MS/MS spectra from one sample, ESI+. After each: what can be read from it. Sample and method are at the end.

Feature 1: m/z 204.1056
73.011 30 = C3H5S+; 75.027 36 = C3H7S+; 81.070 11 = C6H9+; 86.097 42 = C5H12N+; 88.022 7 = C3H6NS+; 88.039 13 = C3H6NO2+; 90.037 36 = C3H8NS+; 97.029 8 = C5H5O2+; 102.037 37 = C4H8NS+; 102.055 10 = C4H8NO2+; 112.112 9 = C7H14N+ (loss of C2H4O2S); 115.058 17 = C6H11S+ (loss of C3H7NO2); 117.073 12 = C6H13S+ (loss of C3H5NO2); 141.073 20 = C8H13S+ (loss of CH5NO2); 158.100 100 = C8H16NS+ (loss of CH2O2); 186.095 8 = C9H16NOS+ (loss of H2O); 187.079 10 = C9H15O2S+ (loss of NH3); 204.105 83 = precursor
Identity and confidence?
Likely formula C9H17NO2S ([M+H]+, ion C9H18NO2S+). Class: Carboxylic acids and derivatives. Eluted at 490 s.
Ranked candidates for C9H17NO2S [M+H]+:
  2-(2-methylpropyl)-1,3-thiazinane-4-carboxylic acid, CC(C)CC1NC(C(=O)O)CCS1: 0.38
  2-butan-2-yl-1,3-thiazinane-4-carboxylic acid, CCC(C)C1NC(C(=O)O)CCS1: 0.16
  not listed: 0.46

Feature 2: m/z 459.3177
70.066 4; 72.081 8 = C4H10N+; 86.097 100 = C5H12N+; 116.071 2; 120.066 5 = C4H10NO3+; 134.081 4 = C5H12NO3+; 147.044 3; 185.165 6 = C10H21N2O+; 199.181 20 = C11H23N2O+; 213.160 6 = C11H21N2O2+; 215.140 6 = C10H19N2O3+; 217.155 3; 227.176 17 = C12H23N2O2+; 229.155 2; 233.150 11 = C10H21N2O4+; 243.134 3; 247.166 3
What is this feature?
Composition C22H43N4O6+; not identified further. Eluted at 492 s.

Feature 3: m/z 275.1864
72.081 10 = C4H10N+; 103.054 7 = C8H7+; 114.103 10 = C5H12N3+; 115.087 5 = C5H11N2O+; 128.118 12 = C6H14N3+; 129.102 17 = C6H13N2O+; 131.049 100 = C9H7O+; 144.081 7 = C10H10N+; 201.139 29 = C13H17N2+ (loss of C2H6N2O); 202.123 52 = C13H16NO+ (loss of C2H7N3); 219.150 13 = C13H19N2O+ (loss of C2H4N2); 244.145 9 = C14H18N3O+ (loss of CH5N); 258.160 12 = C15H20N3O+ (loss of NH3); 275.187 85 = precursor
Annotation?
Likely formula C15H22N4O ([M+H]+, ion C15H23N4O+). Class: Cinnamic acids and derivatives. Eluted at 498 s.
Ranked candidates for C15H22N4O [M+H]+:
  CNC(=N)NCCCCNC(=O)C=Cc1ccccc1 (in silico): 0.19
  not listed: 0.81

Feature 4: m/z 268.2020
81.045 49 = C4H5N2+; 95.060 15 = C5H7N2+; 107.060 23 = C6H7N2+; 109.101 4; 124.087 33 = C6H10N3+; 125.071 43 = C6H9N2O+; 142.098 25 = C6H12N3O+; 250.192 100 = C14H24N3O+ (loss of H2O); 268.202 47 = precursor
What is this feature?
Composition C14H26N3O2+; not identified further. Class: Fatty Acyls. Eluted at 492 s.

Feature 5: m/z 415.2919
70.066 3; 72.081 38 = C4H10N+; 86.097 100 = C5H12N+; 91.054 2; 115.087 2; 150.055 2; 185.165 9 = C10H21N2O+; 189.124 22 = C8H17N2O3+; 199.181 26 = C11H23N2O+; 203.139 4 = C9H19N2O3+; 213.160 6 = C11H21N2O2+; 227.176 22 = C12H23N2O2+
Identity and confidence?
Likely formula C20H38N4O5 ([M+H]+, ion C20H39N4O5+). Eluted at 488 s.

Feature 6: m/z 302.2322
70.065 5 = C4H8N+; 79.055 5 = C6H7+; 81.070 10 = C6H9+; 86.097 5 = C5H12N+; 93.070 8 = C7H9+; 95.086 9 = C7H11+; 98.060 11 = C5H8NO+; 107.086 7 = C8H11+; 109.101 5 = C8H13+; 121.102 6 = C9H13+; 135.117 4 = C10H15+; 143.086 5 = C11H11+; 170.154 5 = C10H20NO+; 240.232 39 = C15H30NO+ (loss of CH2O3); 252.160 9; 266.212 7 = C16H28NO2+ (loss of 2 H2O); 284.222 23 = C16H30NO3+ (loss of H2O); 302.232 100 = precursor
Identity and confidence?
Level 4: C16H31NO4 | [M+H]+. Eluted at 499 s.

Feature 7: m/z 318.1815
72.081 29 = C4H10N+; 86.097 8 = C5H12N+; 127.087 4 = C6H11N2O+; 132.081 8 = C9H10N+; 159.092 9 = C10H11N2+; 160.076 52 = C10H10NO+; 170.060 5 = C11H8NO+; 202.086 100 = C12H12NO2+; 219.113 52 = C12H15N2O2+ (loss of C5H9NO); 318.182 7 = precursor
What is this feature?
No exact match. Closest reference: Val-trp, CC(C)C(N)C(=O)NC(Cc1c[nH]c2ccccc12)C(=O)O ([M+H]+ 304.1656), shifted by +14.0157 (+CH2). Ion C17H24N3O3+, neutral C17H23N3O3. Likely change: one more CH2 (methylated form or homolog). Treat the relationship as a lead only. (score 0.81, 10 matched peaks). Eluted at 499 s.

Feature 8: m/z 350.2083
72.081 47 = C4H10N+; 86.006 12; 86.097 10 = C5H12N+; 97.011 9; 109.101 7 = C8H13+; 120.081 100 = C8H10N+; 132.012 18; 132.102 4 = C6H14NO2+; 143.118 43 = C7H15N2O+; 157.133 4 = C8H17N2O+; 171.113 11 = C8H15N2O2+; 180.102 60 = C10H14NO2+; 189.074 8; 191.118 9 = C11H15N2O+; 212.111 14; 230.121 7; 258.116 10; 332.153 12
Which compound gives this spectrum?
Likely formula C18H27N3O4 ([M+H]+, ion C18H28N3O4+). Class: Polypeptides. Eluted at 497 s.

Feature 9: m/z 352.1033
85.029 3; 87.044 7 = C4H7O2+; 103.054 3; 120.081 69 = C8H10N+; 130.065 2; 136.039 5 = C7H6NO2+; 146.060 10 = C9H8NO+; 148.076 6 = C9H10NO+; 154.050 9 = C7H8NO3+; 159.092 2; 186.055 2; 188.071 33 = C11H10NO2+; 204.066 100 = C11H10NO3+; 205.098 16; 222.077 64 = C11H12NO4+; 240.087 5 = C11H14NO5+; 334.092 3; 352.103 15 = precursor
Which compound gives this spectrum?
Level 4: C16H18NO8+. Eluted at 495 s.

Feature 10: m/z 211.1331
81.070 11 = C6H9+; 91.054 17 = C7H7+; 93.070 18 = C7H9+; 95.049 11 = C6H7O+; 105.070 21 = C8H9+; 107.086 7 = C8H11+; 109.065 18 = C7H9O+; 109.101 6 = C8H13+; 119.086 7 = C9H11+ (loss of C3H8O3); 131.086 7 = C10H11+ (loss of C2H8O3); 133.101 100 = C10H13+ (loss of C2H6O3); 137.060 9 = C8H9O2+ (loss of C4H10O); 147.117 23 = C11H15+ (loss of CH2O2 + H2O); 151.112 61 = C10H15O+ (piece *C1CCC(=O)C1CC=CCC); 155.070 18 = C8H11O3+ (piece *CC1C(=O)CCC1CC(=O)O); 175.112 10 = C12H15O+ (loss of 2 H2O); 193.122 24 = C12H17O2+ (loss of H2O); 211.133 19 = precursor
Which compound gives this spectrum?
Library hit: Jasmonic acid; C12H18O3; [M+H]+; C(=CCC)CC1C(=O)CCC1CC(=O)O. Class: Lipids and lipid-like molecules > Fatty Acyls. Eluted at 493 s.

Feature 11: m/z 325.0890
74.024 7 = C2H4NO2+; 85.029 9 = C4H5O2+; 85.065 12 = C5H9O+; 97.029 76 = C5H5O2+; 113.035 4 = C4H5N2O2+; 120.012 14 = C3H6NO2S+; 120.996 20 = C3H5O3S+; 122.027 22 = C3H8NO2S+; 151.984 22 = C3H6NO2S2+; 153.999 8 = C3H8NO2S2+; 154.086 4; 158.064 7 = C7H12NOS+; 163.039 20 = C9H7O3+; 177.999 4; 204.069 100 = C8H14NO3S+; 206.085 10 = C8H16NO3S+; 241.031 33 = C6H13N2O4S2+ (loss of C5H8O); 325.088 8 = precursor
Best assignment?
Likely formula C11H20N2O5S2 ([M+H]+, ion C11H21N2O5S2+). Class: Carboxylic acids and derivatives. Eluted at 498 s.
Ranked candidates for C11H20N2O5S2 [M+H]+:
  CCCCC(=O)NC(CSSCC(N)C(=O)O)C(=O)O (in silico): 0.22
  not listed: 0.78

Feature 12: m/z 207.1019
91.054 10 = C7H7+; 95.086 8 = C7H11+; 105.070 10 = C8H9+; 107.086 4 = C8H11+; 119.049 4; 119.086 19 = C9H11+ (loss of C3H4O3); 123.081 7 = C8H11O+ (loss of C4H4O2); 129.070 4; 133.101 6 = C10H13+ (loss of C2H2O3); 143.086 9 = C11H11+ (loss of CH2O2 + H2O); 147.081 100 = C10H11O+ (loss of C2H4O2); 149.096 4 = C10H13O+ (loss of C2H2O2); 161.096 15 = C11H13O+ (loss of CH2O2); 165.055 6 = C9H9O3+ (loss of C3H6); 175.039 4; 189.091 5 = C12H13O2+ (loss of H2O); 189.128 3; 207.102 28 = precursor
What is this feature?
Composition C12H15O3+; not identified further. Eluted at 498 s.

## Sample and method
Species: Solanum lycopersicum
Acquired on: Q Exactive
Study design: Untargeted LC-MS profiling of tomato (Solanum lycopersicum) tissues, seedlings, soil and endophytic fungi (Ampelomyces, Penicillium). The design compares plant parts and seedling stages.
Extract: methanol-water (1:1)
Material: Endocarp
Method: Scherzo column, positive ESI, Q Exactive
Title: Tomato Endophyte Positive Mode
